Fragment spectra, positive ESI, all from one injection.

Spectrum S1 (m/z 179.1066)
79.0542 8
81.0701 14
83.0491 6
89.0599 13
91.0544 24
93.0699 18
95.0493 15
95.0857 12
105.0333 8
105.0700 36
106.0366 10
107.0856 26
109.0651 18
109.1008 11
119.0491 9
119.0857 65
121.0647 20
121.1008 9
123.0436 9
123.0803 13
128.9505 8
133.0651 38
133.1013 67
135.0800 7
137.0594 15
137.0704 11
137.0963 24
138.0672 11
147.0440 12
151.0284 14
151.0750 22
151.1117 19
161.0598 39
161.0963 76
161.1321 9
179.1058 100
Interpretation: Composition C11H15O2+; not identified further. It comes off at 14.1 min.
Annotated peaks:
- 179.1058 C11H15O2+ precursor
- 161.0963 C11H13O+ loss of H2O
- 151.1117 C10H15O+ loss of CO
- 151.0750 C9H11O2+ loss of C2H4
- 138.0672 C8H10O2+•
- 137.0963 C9H13O+ loss of C2H2O
- 137.0594 C8H9O2+ loss of C3H6
- 135.0800 C9H11O+ loss of C2H4O
- 133.1013 C10H13+ loss of CH2O2
- 133.0651 C9H9O+ loss of C2H6O
- 123.0803 C8H11O+ loss of C3H4O
- 123.0436 C7H7O2+ loss of C4H8
- 121.1008 C9H13+ loss of C2H2O2
- 121.0647 C8H9O+ loss of C3H6O
- 119.0857 C9H11+ loss of C2H4O2
- 119.0491 C8H7O+ loss of C3H8O
- 109.1008 C8H13+ loss of C3H2O2
- 109.0651 C7H9O+ loss of C4H6O
- 107.0856 C8H11+ loss of C3H4O2
- 105.0700 C8H9+ loss of C3H6O2
- 105.0333 C7H5O+ loss of C4H10O
- 95.0857 C7H11+ loss of C4H4O2
- 95.0493 C6H7O+ loss of C5H8O
- 93.0699 C7H9+ loss of C4H6O2
- 91.0544 C7H7+ loss of C4H8O2
- 83.0491 C5H7O+ loss of C6H8O
- 81.0701 C6H9+ loss of C5H6O2
- 79.0542 C6H7+

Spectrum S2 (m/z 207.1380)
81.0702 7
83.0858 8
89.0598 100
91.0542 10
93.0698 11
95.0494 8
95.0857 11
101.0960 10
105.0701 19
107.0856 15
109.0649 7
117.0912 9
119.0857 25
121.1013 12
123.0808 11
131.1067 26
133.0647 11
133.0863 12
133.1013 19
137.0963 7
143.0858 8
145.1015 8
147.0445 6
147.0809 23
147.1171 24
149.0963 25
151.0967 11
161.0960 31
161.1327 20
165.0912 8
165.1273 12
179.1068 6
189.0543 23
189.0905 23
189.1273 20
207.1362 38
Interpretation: Composition C13H19O2+; not identified further. It comes off at 14.2 min.
Annotated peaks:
- 207.1362 C13H19O2+ precursor
- 189.1273 C13H17O+ loss of H2O
- 179.1068 C11H15O2+ loss of C2H4
- 165.1273 C11H17O+ loss of C2H2O
- 165.0912 C10H13O2+ loss of C3H6
- 161.1327 C12H17+ loss of CH2O2
- 161.0960 C11H13O+ loss of C2H6O
- 149.0963 C10H13O+ loss of C3H6O
- 147.1171 C11H15+ loss of C2H4O2
- 147.0809 C10H11O+ loss of C3H8O
- 145.1015 C11H13+ loss of C2H6O2
- 143.0858 C11H11+ loss of C2H8O2
- 137.0963 C9H13O+ loss of C4H6O
- 133.1013 C10H13+ loss of C3H6O2
- 133.0647 C9H9O+ loss of C4H10O
- 131.1067 C7H15O2+ loss of C6H4
- 123.0808 C8H11O+ loss of C5H8O
- 121.1013 C9H13+ loss of C4H6O2
- 119.0857 C9H11+ loss of C4H8O2
- 117.0912 C6H13O2+ loss of C7H6
- 109.0649 C7H9O+ loss of C6H10O
- 107.0856 C8H11+
- 105.0701 C8H9+
- 101.0960 C6H13O+
- 95.0857 C7H11+
- 95.0494 C6H7O+
- 93.0698 C7H9+
- 91.0542 C7H7+
- 83.0858 C6H11+
- 81.0702 C6H9+

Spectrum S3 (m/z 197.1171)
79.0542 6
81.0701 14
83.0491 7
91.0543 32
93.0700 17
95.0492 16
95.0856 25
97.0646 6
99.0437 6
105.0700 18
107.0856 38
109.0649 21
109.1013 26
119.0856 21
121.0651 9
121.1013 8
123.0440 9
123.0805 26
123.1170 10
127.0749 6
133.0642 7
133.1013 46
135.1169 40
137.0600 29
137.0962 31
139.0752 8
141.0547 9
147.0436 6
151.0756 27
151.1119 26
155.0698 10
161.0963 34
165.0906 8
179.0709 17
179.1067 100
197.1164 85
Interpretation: C11H16O3, [M+H]+: Loliolide or an isomer (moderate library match). CC1(C)CC(O)CC2(C)OC(=O)C=C12. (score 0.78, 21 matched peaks). It comes off at 14.2 min.
Annotated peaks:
- 197.1164 C11H17O3+ precursor
- 179.1067 C11H15O2+ loss of H2O
- 161.0963 C11H13O+ loss of 2 H2O
- 151.1119 C10H15O+ loss of CH2O2
- 151.0756 C9H11O2+ loss of C2H6O
- 137.0962 C9H13O+ loss of C2H4O2
- 137.0600 C8H9O2+ loss of C3H8O
- 135.1169 C10H15+ loss of CH2O3
- 133.1013 C10H13+ loss of CH2O2 + H2O
- 123.1170 C9H15+ loss of C2H2O3
- 123.0805 C8H11O+ loss of C3H6O2
- 123.0440 C7H7O2+ loss of C4H10O
- 121.0651 C8H9O+ loss of C3H8O2
- 119.0856 C9H11+ loss of C2H6O3
- 109.1013 C8H13+ loss of C3H4O3
- 109.0649 C7H9O+ loss of C4H8O2
- 107.0856 C8H11+ loss of C3H6O3
- 105.0700 C8H9+ loss of C3H8O3
- 99.0437 C5H7O2+ loss of C6H10O
- 95.0856 C7H11+
- 95.0492 C6H7O+
- 93.0700 C7H9+
- 91.0543 C7H7+
- 83.0491 C5H7O+
- 81.0701 C6H9+
- 79.0542 C6H7+

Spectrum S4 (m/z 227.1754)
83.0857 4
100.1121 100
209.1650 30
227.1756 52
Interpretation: Composition C12H23N2O2+; not identified further. It comes off at 14.2 min.
Annotated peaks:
- 227.1756 C12H23N2O2+ precursor
- 209.1650 C12H21N2O+ loss of H2O
- 100.1121 C6H14N+
- 83.0857 C6H11+

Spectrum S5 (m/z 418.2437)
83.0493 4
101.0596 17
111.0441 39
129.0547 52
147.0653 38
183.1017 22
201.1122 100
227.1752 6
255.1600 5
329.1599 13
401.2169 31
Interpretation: Formula C20H32O8, ion [M+NH4]+. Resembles (AA-BD)2 cylic (O=C1CCCCC(=O)OCCCCOC(=O)CCCCC(=O)OCCCCO1) but not peak for peak; possibly an isomer. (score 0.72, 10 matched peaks). It comes off at 14.2 min.
Annotated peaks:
- 401.2169 C20H33O8+ loss of NH3
- 255.1600 C14H23O4+
- 201.1122 C10H17O4+
- 183.1017 C10H15O3+
- 147.0653 C6H11O4+
- 129.0547 C6H9O3+
- 111.0441 C6H7O2+
- 101.0596 C5H9O2+
- 83.0493 C5H7O+

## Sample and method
Source given for the study: environmental samples
MS platform: Q Exactive
Preparation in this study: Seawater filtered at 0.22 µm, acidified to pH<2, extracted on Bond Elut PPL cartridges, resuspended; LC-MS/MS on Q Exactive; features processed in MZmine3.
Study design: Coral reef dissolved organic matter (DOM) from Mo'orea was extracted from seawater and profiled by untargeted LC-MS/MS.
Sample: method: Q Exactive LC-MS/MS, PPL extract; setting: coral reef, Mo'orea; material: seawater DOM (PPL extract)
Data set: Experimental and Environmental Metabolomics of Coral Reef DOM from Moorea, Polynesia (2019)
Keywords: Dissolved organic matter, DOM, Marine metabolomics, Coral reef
